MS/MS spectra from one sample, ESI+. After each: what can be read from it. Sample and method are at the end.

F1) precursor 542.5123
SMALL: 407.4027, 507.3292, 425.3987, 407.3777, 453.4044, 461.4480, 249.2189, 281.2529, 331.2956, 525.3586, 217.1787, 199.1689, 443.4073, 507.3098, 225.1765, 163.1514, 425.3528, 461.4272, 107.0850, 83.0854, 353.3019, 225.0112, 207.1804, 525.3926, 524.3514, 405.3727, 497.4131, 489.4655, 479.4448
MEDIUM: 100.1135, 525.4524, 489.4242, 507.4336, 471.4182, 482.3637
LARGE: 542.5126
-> Not annotated. Retention time: 179 s.

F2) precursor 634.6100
SMALL: 264.2698 [C18H34N+], 280.2653 [C18H34NO+], 248.2366, 250.2546, 354.3714, 586.5822, 604.5931
MEDIUM: 262.2539 [C18H32N+], 598.5950 [C41H76NO+ loss of 2 H2O]
LARGE: 616.6000 [C41H78NO2+ loss of H2O], 634.6130 [C41H80NO3+ precursor]
-> Composition C41H80NO3+; not identified further. Retention time: 500 s.

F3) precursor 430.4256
SMALL: 311.2994, 100.1123, 135.1173 [C10H15+], 191.1823, 413.3236, 149.1339 [C11H17+], 283.2627, 241.2211, 83.0860, 179.1759, 88.1121, 167.1407, 151.1497, 123.1139, 377.3630, 171.1387, 195.1764, 121.1031, 85.1056, 307.3063, 57.0736, 339.3294, 223.2077, 255.2324, 139.1116, 347.1683, 303.2989, 255.2234, 227.2080, 297.2713, 163.1490, 279.2698
MEDIUM: 430.4218 [C26H56NO3+ precursor], 377.3795 [C26H49O+ loss of 2 H2O + NH3], 359.3669 [C26H47+ loss of H9NO3]
LARGE: 395.3887 [C26H51O2+ loss of H2O + NH3]
-> Likely formula C26H52O3 ([M+NH4]+, ion C26H56NO3+). Likely class: Fatty Acyls. Retention time: 221 s.
Possible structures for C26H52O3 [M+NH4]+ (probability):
5% 16-hydroxyhexacosanoic acid, CCCCCCCCCCC(O)CCCCCCCCCCCCCCC(=O)O
4% 17-hydroxyhexacosanoic acid, CCCCCCCCCC(O)CCCCCCCCCCCCCCCC(=O)O
4% 15-hydroxyhexacosanoic acid, CCCCCCCCCCCC(O)CCCCCCCCCCCCCC(=O)O
4% 14-hydroxyhexacosanoic acid, CCCCCCCCCCCCC(O)CCCCCCCCCCCCC(=O)O
4% 20-hydroxyhexacosanoic acid, CCCCCCC(O)CCCCCCCCCCCCCCCCCCC(=O)O
79% none of these

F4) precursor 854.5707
SMALL: 837.5472 [C43H82O13P+ loss of NH3], 794.4963, 836.6115, 795.4817, 600.2963
MEDIUM: 577.5181 [C37H69O4+], 184.0734 [C5H15NO4P+]
LARGE: 854.5642
-> Precursor ion composition C43H85NO13P+; no structure assigned. Retention time: 341 s.

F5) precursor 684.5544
SMALL: 624.3307, 624.3492, 311.2566 [C19H35O3+], 121.1024 [C9H13+], 159.1143, 215.1864, 389.3191, 339.2716, 295.2380, 143.0867 [C11H11+], 351.2656, 331.2626 [C22H35O2+], 315.2584, 93.0708, 133.1033, 263.2255, 145.1028, 389.2877, 649.5538, 133.1082, 197.1331, 175.1502, 173.1350, 625.3444, 339.2964, 147.1185, 131.0865, 293.2310, 272.2084, 245.2229
MEDIUM: 337.2762 [C21H37O3+], 387.2872, 313.2507
LARGE: 684.5604 [C43H74NO5+ precursor], 667.5294 [C43H71O5+ loss of NH3], 649.5155 [C43H69O4+ loss of H2O + NH3]
-> DG 18:2_22:5, C43H70O5, [M+NH4]+; diacylglycerol by its class-specific fragments. Double-bond positions are not determined. Retention time: 436 s.

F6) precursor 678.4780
SMALL: 618.3081, 618.1826, 291.2315 [C19H31O2+], 177.1100, 100.1124, 133.0854 [C6H13O3+], 335.2542, 617.1762, 618.2363, 535.3131 [C26H47O11+], 455.1944, 147.0808 [C10H11O+], 247.2070 [C17H27O+], 89.0615, 379.2768, 558.2850, 520.3449, 273.2119, 573.4071, 221.1322 [C17H17+], 646.7365, 71.0882, 515.1288, 485.3571, 235.1318, 184.0770, 265.1671
MEDIUM: 661.4504 [C35H65O11+ loss of NH3]
LARGE: 678.4789 [C35H68NO11+ precursor]
-> Likely formula C35H64O11 ([M+NH4]+, ion C35H68NO11+). Retention time: 77 s.
Possible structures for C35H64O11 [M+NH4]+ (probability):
42% CCCCCCCCCc1ccc(OCCOCCOCCOCCOCCOCCOCCOCCOCCOCCO)cc1
10% CCCCCCCCCc1ccccc1OCCOCCOCCOCCOCCOCCOCCOCCOCCOCCO
6% CCCCCCC(C)(C)c1ccc(OCCOCCOCCOCCOCCOCCOCCOCCOCCOCCO)cc1
5% CCC(C)CCC(CC)c1ccc(OCCOCCOCCOCCOCCOCCOCCOCCOCCOCCO)cc1
4% CC(C)CCCCCCc1ccc(OCCOCCOCCOCCOCCOCCOCCOCCOCCOCCO)cc1
33% none of these

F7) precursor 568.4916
SMALL: 551.4333, 508.3546, 497.4133, 449.3309, 145.0993, 550.3947, 479.4084, 95.0844, 361.3564, 159.1191, 88.1194, 137.1331, 123.1182, 81.0730, 177.1417, 550.3633, 523.4211, 120.0949, 433.3910, 69.0728
MEDIUM: 497.4399 [C34H57O2+ loss of H9NO3], 551.4634, 487.4422 [C32H57NO2+•], 207.1747 [C14H23O+], 551.4887, 100.1118
LARGE: 533.4570 [C34H61O4+ loss of H2O + NH3], 568.4952 [C34H66NO5+ precursor], 279.2366, 515.4520
-> Composition C34H66NO5+; not identified further. Retention time: 209 s.

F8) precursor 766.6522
SMALL: 586.5897 [C40H76NO+], 581.5399, 588.6107 [C40H78NO+], 184.0728 [C9H12O4+•], 604.6158, 604.5851 [C43H74N+], 236.2354, 282.2779 [C18H36NO+], 574.5777, 667.5851 [C41H79O6+ loss of C5H9NO], 252.2683 [C17H34N+], 340.3500
MEDIUM: 264.2679 [C18H34N+]
LARGE: 766.6515 [C46H88NO7+ precursor]
-> Likely formula C46H89NO8 ([M+H-H2O]+, ion C46H88NO7+). Retention time: 471 s.

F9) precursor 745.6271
SMALL: 184.0732 [C5H15NO4P+], 684.5639, 264.2691, 100.1131, 236.2373, 364.3577, 392.3883
MEDIUM: 586.5909 [C40H76NO+], 727.6084 [C42H84N2O5P+ loss of H2O]
LARGE: 604.6015 [C40H78NO2+]
-> Composition C42H86N2O6P+; not identified further. Likely class: Organic phosphoric acids and derivatives. Retention time: 465 s.

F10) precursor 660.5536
SMALL: 203.1792 [C15H23+], 337.2733, 259.2407, 161.1319, 201.1660, 95.0842, 129.0627, 133.1036, 189.1632, 213.1646, 125.0989, 145.1026, 259.2079, 641.4858, 191.1803, 171.1182, 135.1165, 175.1481, 559.4336, 187.1435, 147.1142, 313.2758
MEDIUM: 287.2383 [C20H31O+], 361.2705, 269.2247
LARGE: 339.2896 [C21H39O3+], 660.5549 [C41H74NO5+ precursor], 625.5190 [C41H69O4+ loss of H2O + NH3], 643.5259
-> Likely formula C41H70O5 ([M+NH4]+, ion C41H74NO5+). Likely class: Glycerolipids. Retention time: 457 s.

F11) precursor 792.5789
SMALL: 733.4875, 705.5842, 756.5461, 755.5418, 733.5656, 754.5340, 733.5432, 651.5350, 609.4902, 760.5898, 649.5289, 341.3061, 185.0785, 601.6070, 609.4676, 775.4896, 778.5295
MEDIUM: 734.5614, 184.0730, 775.5505 [C42H80O10P+ loss of NH3]
LARGE: 603.5334 [C39H71O4+]
-> Fragments are those of a phosphatidylglycerol (or its isomer BMP). Mass fits PG 36:2, C42H79O10P, as [M+NH4]+. Retention time: 363 s.

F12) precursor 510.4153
SMALL: 493.1364, 450.1613, 347.2502, 327.2581, 493.2373, 493.3134, 457.3965, 415.3659, 100.1143, 395.0941, 263.1274 [C15H19O4+], 244.2364, 133.1016 [C10H13+], 119.0826, 203.1344, 168.0943, 161.1302, 341.2769, 323.2668, 319.2546, 135.1132, 267.1527
MEDIUM: 439.3561 [C30H47O2+ loss of H9NO3], 493.1959, 243.1667, 429.3728 [C29H49O2+ loss of CH7NO3], 361.2829, 447.3508 [C28H47O4+ loss of C2H9NO], 439.3736, 244.2621, 415.3435 [C24H47O5+ loss of C6H9N], 343.2661, 429.3452
LARGE: 475.3777 [C30H51O4+ loss of H2O + NH3], 457.3705 [C30H49O3+ loss of 2 H2O + NH3], 493.3917 [C30H53O5+ loss of NH3]
-> Composition C30H56NO5+; not identified further. Retention time: 62 s.

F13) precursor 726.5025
SMALL: 521.4499, 146.9810 [C2H5NaO4P+], 184.0731, 691.4979, 542.4564
MEDIUM: 667.4322 [C35H65NaO8P+ loss of C3H9N], 543.4385
LARGE: 726.5054 [C38H74NNaO8P+ precursor]
-> [M+Na]+ of PC 30:1, C38H74NO8P. Retention time: 325 s.

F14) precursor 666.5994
SMALL: 649.5673, 341.3067, 630.6229, 59.0640, 365.3053, 278.2873, 648.5640, 607.6124, 264.2717, 263.2366, 618.6104, 387.3589, 280.2639, 123.1168, 298.2625, 649.6470
MEDIUM: 369.3370 [C23H45O3+], 337.2742 [C21H37O3+], 367.3197 [C23H43O3+], 339.2891 [C21H39O3+], 648.6341
LARGE: 631.5641 [C41H75O4+ loss of H2O + NH3], 666.6047 [C41H80NO5+ precursor]
-> [M+NH4]+ of DG 38:2, C41H76O5 (rule-based lipid annotation). Retention time: 511 s.

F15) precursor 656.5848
SMALL: 591.3774, 309.0476, 621.4195, 551.4963, 467.4518, 337.0719, 183.1722, 639.4577, 579.3563, 369.3016, 127.1124, 549.3077, 621.5800, 561.3031, 621.5973, 211.2024, 313.2715, 239.2322, 281.0068, 281.0258, 111.1229, 155.1490, 57.0739
MEDIUM: 495.4405 [C31H59O4+], 439.3798 [C27H51O4+], 411.3466 [C25H47O4+], 467.4089 [C29H55O4+], 523.4716 [C33H63O4+], 355.2873
LARGE: 656.5823 [C39H78NO6+ precursor], 383.3166 [C23H43O4+]
-> Composition C39H78NO6+; not identified further. Retention time: 521 s.

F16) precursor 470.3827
SMALL: 74.0976, 291.2682 [C20H35O+], 185.0778, 452.3925, 119.0856 [C9H11+], 186.0797, 399.3380, 88.0768, 435.3171, 391.3645, 83.0862 [C6H11+], 121.1002, 291.2845, 88.1112, 100.1234, 265.2083, 263.2421, 245.2280, 133.0658, 453.1283, 452.3025, 109.1006, 69.0723, 393.3424, 392.3577, 371.3315
MEDIUM: 470.3818 [C27H52NO5+ precursor], 100.1126, 416.3619, 184.0719, 424.2884, 407.3502 [C26H47O3+ loss of CH5NO2]
LARGE: 389.3431 [C26H45O2+ loss of CH7NO3], 435.3476 [C27H47O4+ loss of H2O + NH3], 417.3329, 453.3584 [C27H49O5+ loss of NH3]
-> Composition C27H52NO5+; not identified further. Retention time: 64 s.

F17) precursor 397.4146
SMALL: 83.0867 [C6H11+], 55.0580, 285.1634, 88.1125, 323.2277, 155.0326, 298.1786, 298.2119, 310.3128, 59.0645, 379.3092, 216.9531, 314.1685, 310.1736, 84.0810, 173.0379, 267.1689, 380.2973, 352.2111, 119.0810, 173.1317, 101.1173, 379.3854, 379.2892, 88.0834, 352.3290, 337.0998, 337.1827, 135.1193
MEDIUM: 298.3083
LARGE: 100.1131 [C6H14N+], 337.2419, 397.4136 [C25H53N2O+ precursor]
-> Composition C25H53N2O+; not identified further. Retention time: 219 s.
Possible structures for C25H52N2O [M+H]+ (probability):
14% CCCCCCCCCCCCCCCCCCC(=O)NCCCCCCN (in silico)
86% none of these

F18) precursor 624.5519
SMALL: 606.6046, 313.2726, 263.2409, 607.6466, 137.1344, 251.2431, 264.2725, 123.1165
MEDIUM: 337.2744 [C21H37O3+], 339.2876 [C21H39O3+], 325.2745 [C20H37O3+], 607.5242
LARGE: 589.5179 [C38H69O4+ loss of H2O + NH3], 624.5568 [C38H74NO5+ precursor], 327.2875
-> Likely formula C38H70O5 ([M+NH4]+, ion C38H74NO5+). Likely class: Glycerolipids. Retention time: 469 s.

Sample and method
Species: Homo sapiens
Clinical group: healthy control
Material: plasma
Method: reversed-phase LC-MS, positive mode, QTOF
Treatment: peak exercise
Study: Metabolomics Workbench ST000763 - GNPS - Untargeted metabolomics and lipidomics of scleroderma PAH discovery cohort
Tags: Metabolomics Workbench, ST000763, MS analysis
